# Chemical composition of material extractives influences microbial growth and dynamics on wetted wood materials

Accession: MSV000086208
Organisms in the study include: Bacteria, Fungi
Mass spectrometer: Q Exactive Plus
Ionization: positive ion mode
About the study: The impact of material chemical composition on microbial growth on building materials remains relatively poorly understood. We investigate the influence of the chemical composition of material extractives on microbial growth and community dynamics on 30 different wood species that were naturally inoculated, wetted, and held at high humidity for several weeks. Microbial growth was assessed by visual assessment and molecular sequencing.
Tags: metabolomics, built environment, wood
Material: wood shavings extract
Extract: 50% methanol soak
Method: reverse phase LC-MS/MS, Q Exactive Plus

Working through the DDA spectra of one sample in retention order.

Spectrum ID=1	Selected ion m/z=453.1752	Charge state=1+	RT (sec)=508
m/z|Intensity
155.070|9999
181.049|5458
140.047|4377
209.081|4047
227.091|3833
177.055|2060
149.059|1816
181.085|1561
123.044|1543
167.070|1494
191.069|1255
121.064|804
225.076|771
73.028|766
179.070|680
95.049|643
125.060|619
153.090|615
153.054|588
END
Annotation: Composition C22H29O10+; not identified further. Class: Organooxygen compounds.
Peaks:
  m/z 73.028 C3H5O2+
  m/z 95.049 C6H7O+
  m/z 121.064 C8H9O+
  m/z 123.044 C7H7O2+
  m/z 125.060 C7H9O2+
  m/z 149.059 C9H9O2+
  m/z 153.054 C8H9O3+
  m/z 153.090 C9H13O2+
  m/z 155.070 C8H11O3+
  m/z 167.070 C9H11O3+
  m/z 177.055 C10H9O3+
  m/z 179.070 C10H11O3+
  m/z 181.049 C9H9O4+
  m/z 181.085 C10H13O3+
  m/z 191.069 C11H11O3+
  m/z 209.081 C11H13O4+
  m/z 225.076 C11H13O5+
  m/z 227.091 C11H15O5+

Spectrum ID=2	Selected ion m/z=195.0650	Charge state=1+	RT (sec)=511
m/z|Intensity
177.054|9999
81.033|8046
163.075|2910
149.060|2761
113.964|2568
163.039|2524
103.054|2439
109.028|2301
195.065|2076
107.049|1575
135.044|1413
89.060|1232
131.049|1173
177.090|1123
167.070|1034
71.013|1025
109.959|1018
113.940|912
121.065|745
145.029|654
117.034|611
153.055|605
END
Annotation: Likely formula C10H10O4 ([M+H]+, ion C10H11O4+).
Peaks:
  m/z 71.013 C3H3O2+
  m/z 81.033 C5H5O+
  m/z 103.054 C8H7+ (C2H4O4 lost)
  m/z 107.049 C7H7O+ (C3H4O3 lost)
  m/z 109.028 C6H5O2+ (C4H6O2 lost)
  m/z 117.034 C8H5O+ (C2H6O3 lost)
  m/z 121.065 C8H9O+ (C2H2O3 lost)
  m/z 131.049 C9H7O+ (CH2O2 + H2O lost)
  m/z 135.044 C8H7O2+ (C2H4O2 lost)
  m/z 145.029 C9H5O2+ (CH6O2 lost)
  m/z 149.060 C9H9O2+ (CH2O2 lost)
  m/z 153.055 C8H9O3+ (C2H2O lost)
  m/z 163.039 C9H7O3+ (CH4O lost)
  m/z 167.070 C9H11O3+ (CO lost)
  m/z 177.054 C10H9O3+ (H2O lost)
  m/z 195.065 C10H11O4+ precursor

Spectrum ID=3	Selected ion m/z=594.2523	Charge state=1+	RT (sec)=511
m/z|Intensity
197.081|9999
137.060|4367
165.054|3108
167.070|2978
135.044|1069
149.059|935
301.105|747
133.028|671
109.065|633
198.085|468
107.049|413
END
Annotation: Likely formula C29H36O12 ([M+NH4]+, ion C29H40NO12+). Class: Dibenzylbutane lignans.
Peaks:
  m/z 107.049 C7H7O+
  m/z 109.065 C7H9O+
  m/z 133.028 C8H5O2+
  m/z 135.044 C8H7O2+
  m/z 137.060 C8H9O2+
  m/z 149.059 C9H9O2+
  m/z 165.054 C9H9O3+
  m/z 167.070 C9H11O3+
  m/z 197.081 C10H13O4+
  m/z 301.105 C17H17O5+

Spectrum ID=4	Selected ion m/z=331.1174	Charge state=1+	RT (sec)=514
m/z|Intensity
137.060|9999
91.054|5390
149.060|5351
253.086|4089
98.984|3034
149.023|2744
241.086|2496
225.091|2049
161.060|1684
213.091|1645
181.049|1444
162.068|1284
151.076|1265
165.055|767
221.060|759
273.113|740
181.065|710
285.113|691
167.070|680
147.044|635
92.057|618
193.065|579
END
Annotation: Likely formula C18H18O6 ([M+H]+, ion C18H19O6+).
Peaks:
  m/z 91.054 C7H7+
  m/z 137.060 C8H9O2+
  m/z 147.044 C9H7O2+
  m/z 149.023 C8H5O3+
  m/z 149.060 C9H9O2+
  m/z 151.076 C9H11O2+
  m/z 161.060 C10H9O2+
  m/z 165.055 C9H9O3+
  m/z 167.070 C9H11O3+
  m/z 181.049 C9H9O4+
  m/z 181.065 C13H9O+
  m/z 193.065 C14H9O+
  m/z 213.091 C14H13O2+
  m/z 221.060 C15H9O2+
  m/z 225.091 C15H13O2+
  m/z 241.086 C15H13O3+ (C3H6O3 lost)
  m/z 253.086 C16H13O3+ (C2H6O3 lost)
  m/z 273.113 C16H17O4+ (C2H2O2 lost)
  m/z 285.113 C17H17O4+ (CH2O2 lost)

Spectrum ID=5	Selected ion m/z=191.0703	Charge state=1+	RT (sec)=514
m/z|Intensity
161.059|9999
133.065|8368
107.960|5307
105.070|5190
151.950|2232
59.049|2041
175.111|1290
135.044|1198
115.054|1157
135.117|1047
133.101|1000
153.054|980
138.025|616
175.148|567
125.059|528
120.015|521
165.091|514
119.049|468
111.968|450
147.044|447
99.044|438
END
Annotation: Composition C11H11O3+; not identified further.
Peaks:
  m/z 59.049 C3H7O+
  m/z 99.044 C5H7O2+ (C6H4O lost)
  m/z 105.070 C8H9+ (C3H2O3 lost)
  m/z 115.054 C9H7+ (C2H4O3 lost)
  m/z 119.049 C8H7O+ (C3H4O2 lost)
  m/z 125.059 C7H9O2+ (C4H2O lost)
  m/z 133.065 C9H9O+ (C2H2O2 lost)
  m/z 135.044 C8H7O2+ (C3H4O lost)
  m/z 147.044 C9H7O2+ (C2H4O lost)
  m/z 153.054 C8H9O3+ (C3H2 lost)
  m/z 161.059 C10H9O2+ (CH2O lost)

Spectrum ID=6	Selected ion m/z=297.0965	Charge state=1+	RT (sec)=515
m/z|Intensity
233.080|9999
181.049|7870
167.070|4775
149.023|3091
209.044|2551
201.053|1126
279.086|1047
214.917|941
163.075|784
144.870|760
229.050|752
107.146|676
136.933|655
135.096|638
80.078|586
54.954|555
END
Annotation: Likely formula C14H16O7 ([M+H]+, ion C14H17O7+).
Peaks:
  m/z 149.023 C8H5O3+
  m/z 163.075 C10H11O2+
  m/z 167.070 C9H11O3+
  m/z 181.049 C9H9O4+
  m/z 201.053 C12H9O3+ (C2H8O4 lost)
  m/z 209.044 C10H9O5+ (C4H8O2 lost)
  m/z 229.050 C13H9O4+ (CH8O3 lost)
  m/z 233.080 C13H13O4+ (CH2O2 + H2O lost)
  m/z 279.086 C14H15O6+ (H2O lost)

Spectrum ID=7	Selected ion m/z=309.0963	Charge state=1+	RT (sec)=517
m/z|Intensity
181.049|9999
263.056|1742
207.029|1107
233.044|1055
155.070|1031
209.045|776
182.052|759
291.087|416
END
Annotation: Ion formula probably C15H17O7+.
Peaks:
  m/z 155.070 C8H11O3+
  m/z 181.049 C9H9O4+
  m/z 207.029 C10H7O5+
  m/z 209.045 C10H9O5+
  m/z 233.044 C12H9O5+ (C3H8O2 lost)
  m/z 263.056 C13H11O6+ (C2H6O lost)
  m/z 291.087 C15H15O6+ (H2O lost)

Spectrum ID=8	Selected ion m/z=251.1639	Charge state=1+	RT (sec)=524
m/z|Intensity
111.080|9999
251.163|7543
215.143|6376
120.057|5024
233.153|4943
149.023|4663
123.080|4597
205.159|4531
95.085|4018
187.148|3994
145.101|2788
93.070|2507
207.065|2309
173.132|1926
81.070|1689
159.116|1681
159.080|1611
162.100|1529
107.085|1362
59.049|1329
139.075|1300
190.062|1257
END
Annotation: Likely formula C15H22O3 ([M+H]+, ion C15H23O3+).
Peaks:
  m/z 59.049 C3H7O+
  m/z 81.070 C6H9+
  m/z 93.070 C7H9+
  m/z 95.085 C7H11+
  m/z 107.085 C8H11+
  m/z 111.080 C7H11O+
  m/z 123.080 C8H11O+
  m/z 139.075 C8H11O2+
  m/z 145.101 C11H13+
  m/z 159.116 C12H15+ (C3H8O3 lost)
  m/z 173.132 C13H17+ (C2H6O3 lost)
  m/z 187.148 C14H19+ (CH2O2 + H2O lost)
  m/z 205.159 C14H21O+ (CH2O2 lost)
  m/z 215.143 C15H19O+ (2 H2O lost)
  m/z 233.153 C15H21O2+ (H2O lost)
  m/z 251.163 C15H23O3+ precursor

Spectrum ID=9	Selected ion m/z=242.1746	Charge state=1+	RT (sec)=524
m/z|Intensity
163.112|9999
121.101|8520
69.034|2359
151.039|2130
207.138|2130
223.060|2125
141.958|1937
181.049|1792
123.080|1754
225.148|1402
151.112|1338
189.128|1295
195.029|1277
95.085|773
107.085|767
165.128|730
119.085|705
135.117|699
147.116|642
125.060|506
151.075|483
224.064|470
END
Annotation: Likely formula C13H20O3 ([M+NH4]+, ion C13H24NO3+).
Peaks:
  m/z 69.034 C4H5O+
  m/z 95.085 C7H11+
  m/z 107.085 C8H11+
  m/z 119.085 C9H11+
  m/z 121.101 C9H13+
  m/z 123.080 C8H11O+
  m/z 125.060 C7H9O2+
  m/z 135.117 C10H15+
  m/z 147.116 C11H15+ (C2H9NO3 lost)
  m/z 151.112 C10H15O+ (C3H9NO2 lost)
  m/z 163.112 C11H15O+ (C2H9NO2 lost)
  m/z 165.128 C11H17O+ (C2H7NO2 lost)
  m/z 189.128 C13H17O+ (2 H2O + NH3 lost)
  m/z 207.138 C13H19O2+ (H2O + NH3 lost)
  m/z 225.148 C13H21O3+ (NH3 lost)

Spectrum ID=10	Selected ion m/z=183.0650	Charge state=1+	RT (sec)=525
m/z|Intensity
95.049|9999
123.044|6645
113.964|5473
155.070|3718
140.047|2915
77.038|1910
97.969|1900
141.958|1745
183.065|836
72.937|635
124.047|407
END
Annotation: Likely formula C9H10O4 ([M+H]+, ion C9H11O4+). Class: Phenols.
Peaks:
  m/z 77.038 C6H5+
  m/z 95.049 C6H7O+ (C3H4O3 lost)
  m/z 123.044 C7H7O2+ (C2H4O2 lost)
  m/z 155.070 C8H11O3+ (CO lost)
  m/z 183.065 C9H11O4+ precursor
Possible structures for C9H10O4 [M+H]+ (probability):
  Syringaldehyde, COc1cc(C=O)cc(OC)c1O, p=0.32
  something else, p=0.68

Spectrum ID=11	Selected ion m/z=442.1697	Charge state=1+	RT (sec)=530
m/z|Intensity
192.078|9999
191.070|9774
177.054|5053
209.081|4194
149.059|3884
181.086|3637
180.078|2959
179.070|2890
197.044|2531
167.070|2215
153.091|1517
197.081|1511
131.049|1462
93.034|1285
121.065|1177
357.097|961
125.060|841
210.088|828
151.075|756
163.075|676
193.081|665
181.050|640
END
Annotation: Likely formula C20H24O10 ([M+NH4]+, ion C20H28NO10+).
Peaks:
  m/z 93.034 C6H5O+
  m/z 121.065 C8H9O+
  m/z 125.060 C7H9O2+
  m/z 131.049 C9H7O+
  m/z 149.059 C9H9O2+
  m/z 151.075 C9H11O2+
  m/z 153.091 C9H13O2+
  m/z 163.075 C10H11O2+
  m/z 167.070 C9H11O3+
  m/z 177.054 C10H9O3+
  m/z 179.070 C10H11O3+
  m/z 181.050 C9H9O4+
  m/z 181.086 C10H13O3+
  m/z 191.070 C11H11O3+
  m/z 197.044 C9H9O5+
  m/z 197.081 C10H13O4+
  m/z 209.081 C11H13O4+
  m/z 357.097 C19H17O7+ (CH11NO3 lost)
Possible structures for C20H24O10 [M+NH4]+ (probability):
  COc1cc(C(O)C(CO)Oc2c(OC)cc(C(=O)O)cc2OC)cc(OC)c1O (in silico), p=0.12
  something else, p=0.88

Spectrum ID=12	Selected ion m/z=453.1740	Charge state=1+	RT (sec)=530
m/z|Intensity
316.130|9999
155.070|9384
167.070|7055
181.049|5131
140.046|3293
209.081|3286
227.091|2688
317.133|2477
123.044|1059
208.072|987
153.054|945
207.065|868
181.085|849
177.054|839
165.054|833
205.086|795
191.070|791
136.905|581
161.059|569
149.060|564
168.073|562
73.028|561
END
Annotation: Composition C22H29O10+; not identified further.
Peaks:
  m/z 73.028 C3H5O2+
  m/z 123.044 C7H7O2+
  m/z 149.060 C9H9O2+
  m/z 153.054 C8H9O3+
  m/z 155.070 C8H11O3+
  m/z 161.059 C10H9O2+
  m/z 165.054 C9H9O3+
  m/z 167.070 C9H11O3+
  m/z 177.054 C10H9O3+
  m/z 181.049 C9H9O4+
  m/z 181.085 C10H13O3+
  m/z 191.070 C11H11O3+
  m/z 205.086 C12H13O3+
  m/z 207.065 C11H11O4+
  m/z 209.081 C11H13O4+
  m/z 227.091 C11H15O5+

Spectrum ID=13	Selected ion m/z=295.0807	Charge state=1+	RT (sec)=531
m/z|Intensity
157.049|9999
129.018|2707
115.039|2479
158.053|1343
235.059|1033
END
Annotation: Ion formula probably C14H15O7+.
Peaks:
  m/z 115.039 C5H7O3+
  m/z 129.018 C5H5O4+
  m/z 157.049 C7H9O4+
  m/z 235.059 C12H11O5+ (C2H4O2 lost)

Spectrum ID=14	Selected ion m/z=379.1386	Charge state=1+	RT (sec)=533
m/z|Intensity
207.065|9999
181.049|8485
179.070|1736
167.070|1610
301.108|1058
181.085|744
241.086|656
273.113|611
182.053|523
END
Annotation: Likely formula C19H22O8 ([M+H]+, ion C19H23O8+).
Peaks:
  m/z 167.070 C9H11O3+
  m/z 179.070 C10H11O3+
  m/z 181.049 C9H9O4+
  m/z 181.085 C10H13O3+
  m/z 207.065 C11H11O4+
  m/z 241.086 C15H13O3+
  m/z 273.113 C16H17O4+
  m/z 301.108 C17H17O5+ (C2H6O3 lost)
Possible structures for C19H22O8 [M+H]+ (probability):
  COc1cc(C(=O)C(CO)c2cc(OC)c(O)c(OC)c2)cc(OC)c1O, p=0.19
  COc1cc(C(=O)C(CO)Oc2c(OC)cccc2OC)cc(OC)c1O, p=0.07
  something else, p=0.74

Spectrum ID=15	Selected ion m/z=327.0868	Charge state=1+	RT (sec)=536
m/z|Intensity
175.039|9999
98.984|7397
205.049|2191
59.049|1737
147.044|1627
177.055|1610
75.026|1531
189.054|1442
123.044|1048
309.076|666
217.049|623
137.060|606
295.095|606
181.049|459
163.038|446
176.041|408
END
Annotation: Composition C18H15O6+; not identified further.
Peaks:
  m/z 59.049 C3H7O+
  m/z 123.044 C7H7O2+
  m/z 137.060 C8H9O2+
  m/z 147.044 C9H7O2+
  m/z 163.038 C9H7O3+
  m/z 175.039 C10H7O3+
  m/z 177.055 C10H9O3+
  m/z 181.049 C9H9O4+
  m/z 189.054 C11H9O3+
  m/z 205.049 C11H9O4+
  m/z 217.049 C12H9O4+
  m/z 309.076 C18H13O5+ (H2O lost)

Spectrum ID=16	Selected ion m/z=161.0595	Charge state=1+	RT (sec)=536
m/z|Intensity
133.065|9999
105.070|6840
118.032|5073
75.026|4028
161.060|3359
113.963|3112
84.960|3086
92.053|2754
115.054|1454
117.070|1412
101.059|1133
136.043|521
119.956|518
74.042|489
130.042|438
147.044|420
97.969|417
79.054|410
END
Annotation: Composition C10H9O2+; not identified further.
Peaks:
  m/z 79.054 C6H7+ (C4H2O2 lost)
  m/z 105.070 C8H9+ (C2O2 lost)
  m/z 115.054 C9H7+ (CH2O2 lost)
  m/z 117.070 C9H9+ (CO2 lost)
  m/z 133.065 C9H9O+ (CO lost)
  m/z 147.044 C9H7O2+ (CH2 lost)
  m/z 161.060 C10H9O2+ precursor

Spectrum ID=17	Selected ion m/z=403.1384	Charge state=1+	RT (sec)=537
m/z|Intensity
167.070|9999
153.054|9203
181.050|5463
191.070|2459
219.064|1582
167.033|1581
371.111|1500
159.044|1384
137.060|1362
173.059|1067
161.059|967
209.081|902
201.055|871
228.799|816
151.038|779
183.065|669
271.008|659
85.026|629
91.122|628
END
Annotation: Composition C21H23O8+; not identified further.
Peaks:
  m/z 137.060 C8H9O2+
  m/z 151.038 C8H7O3+
  m/z 153.054 C8H9O3+
  m/z 159.044 C10H7O2+
  m/z 161.059 C10H9O2+
  m/z 167.033 C8H7O4+
  m/z 167.070 C9H11O3+
  m/z 173.059 C11H9O2+
  m/z 181.050 C9H9O4+
  m/z 183.065 C9H11O4+
  m/z 191.070 C11H11O3+
  m/z 201.055 C12H9O3+
  m/z 209.081 C11H13O4+
  m/z 219.064 C12H11O4+
  m/z 371.111 C20H19O7+ (CH4O lost)

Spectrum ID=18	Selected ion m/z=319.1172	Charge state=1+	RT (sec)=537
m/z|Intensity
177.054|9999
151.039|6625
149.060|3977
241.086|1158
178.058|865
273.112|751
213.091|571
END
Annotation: Likely formula C17H18O6 ([M+H]+, ion C17H19O6+).
Peaks:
  m/z 149.060 C9H9O2+
  m/z 151.039 C8H7O3+
  m/z 177.054 C10H9O3+
  m/z 213.091 C14H13O2+
  m/z 241.086 C15H13O3+ (C2H6O3 lost)
  m/z 273.112 C16H17O4+ (CH2O2 lost)
Possible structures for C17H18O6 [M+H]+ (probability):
  COc1cc(C(=O)C(CO)c2ccc(O)c(OC)c2)ccc1O, p=0.41
  Erone, COc1cc(C(=O)C(CO)Oc2ccccc2OC)ccc1O, p=0.18
  COc1ccc(C(=O)C(O)Cc2ccc(O)c(OC)c2)c(O)c1, p=0.07
  COc1ccc(O)c(C(=O)C(CO)c2ccc(OC)c(O)c2)c1, p=0.04
  something else, p=0.30

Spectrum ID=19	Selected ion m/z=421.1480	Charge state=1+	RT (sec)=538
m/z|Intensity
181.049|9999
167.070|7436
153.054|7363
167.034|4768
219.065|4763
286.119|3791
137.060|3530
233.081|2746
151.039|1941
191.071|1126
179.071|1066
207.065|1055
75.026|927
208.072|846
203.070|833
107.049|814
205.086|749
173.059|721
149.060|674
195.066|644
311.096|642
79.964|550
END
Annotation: Likely formula C21H24O9 ([M+H]+, ion C21H25O9+). Class: Furanoid lignans.
Peaks:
  m/z 107.049 C7H7O+
  m/z 137.060 C8H9O2+
  m/z 149.060 C9H9O2+
  m/z 151.039 C8H7O3+
  m/z 153.054 C8H9O3+
  m/z 167.034 C8H7O4+
  m/z 167.070 C9H11O3+
  m/z 173.059 C11H9O2+
  m/z 179.071 C10H11O3+
  m/z 181.049 C9H9O4+
  m/z 191.071 C11H11O3+
  m/z 195.066 C10H11O4+
  m/z 203.070 C12H11O3+
  m/z 205.086 C12H13O3+
  m/z 207.065 C11H11O4+
  m/z 219.065 C12H11O4+
  m/z 233.081 C13H13O4+

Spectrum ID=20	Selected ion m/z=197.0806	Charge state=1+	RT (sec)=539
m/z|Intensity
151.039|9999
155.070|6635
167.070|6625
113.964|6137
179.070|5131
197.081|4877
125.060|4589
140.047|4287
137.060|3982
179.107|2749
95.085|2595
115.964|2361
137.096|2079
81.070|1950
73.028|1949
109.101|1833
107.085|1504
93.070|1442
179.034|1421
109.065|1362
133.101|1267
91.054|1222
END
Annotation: Composition C10H13O4+; not identified further.
Peaks:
  m/z 73.028 C3H5O2+
  m/z 81.070 C6H9+
  m/z 91.054 C7H7+
  m/z 93.070 C7H9+
  m/z 95.085 C7H11+
  m/z 107.085 C8H11+ (C2H2O4 lost)
  m/z 109.065 C7H9O+ (C3H4O3 lost)
  m/z 109.101 C8H13+ (C2O4 lost)
  m/z 125.060 C7H9O2+ (C3H4O2 lost)
  m/z 137.060 C8H9O2+ (C2H4O2 lost)
  m/z 151.039 C8H7O3+ (C2H6O lost)
  m/z 155.070 C8H11O3+ (C2H2O lost)
  m/z 167.070 C9H11O3+ (CH2O lost)
  m/z 179.070 C10H11O3+ (H2O lost)
  m/z 197.081 C10H13O4+ precursor
